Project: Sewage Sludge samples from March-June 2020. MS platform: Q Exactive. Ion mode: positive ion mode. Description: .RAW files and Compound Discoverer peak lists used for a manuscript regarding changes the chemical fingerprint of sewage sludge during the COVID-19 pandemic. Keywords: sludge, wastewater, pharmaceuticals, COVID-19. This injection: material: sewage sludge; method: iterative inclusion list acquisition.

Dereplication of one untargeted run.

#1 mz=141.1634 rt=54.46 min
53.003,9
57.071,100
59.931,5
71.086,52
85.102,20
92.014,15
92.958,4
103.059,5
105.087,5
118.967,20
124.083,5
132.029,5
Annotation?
The ion is C10H21+.
Fragment ions: 57.071 C4H9+; 71.086 C5H11+; 85.102 C6H13+

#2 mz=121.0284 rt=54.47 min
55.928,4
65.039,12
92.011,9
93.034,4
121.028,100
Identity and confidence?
The ion is C7H5O2+.
Structure candidates for C7H4O2 [M+H]+, most likely first: cyclopenta[b]furan-2-one, O=C1C=C2C=CC=C2O1: 0.09; 8-oxabicyclo[3.2.1]octa-1(7),3,5-trien-2-one, O=c1ccc2ccc1o2: 0.03; 3,7-dioxatricyclo[4.3.0.02,4]nona-1,5,8-triene, C1=c2occc2=C2OC12: 0.03; something else: 0.85
Fragment ions: 65.039 C5H5+; 93.034 C6H5O+; 121.028 precursor

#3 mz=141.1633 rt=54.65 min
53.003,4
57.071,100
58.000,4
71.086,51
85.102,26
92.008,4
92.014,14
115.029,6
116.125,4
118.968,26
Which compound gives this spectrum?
The ion is C10H21+.
Fragment ions: 57.071 C4H9+; 71.086 C5H11+; 85.102 C6H13+

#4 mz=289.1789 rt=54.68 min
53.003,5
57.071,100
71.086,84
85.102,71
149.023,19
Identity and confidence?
The ion is C18H25O3+. This ion alone may not settle the call.
Fragment ions: 53.003 C3HO+; 57.071 C4H9+; 71.086 C5H11+; 85.102 C6H13+; 149.023 C8H5O3+
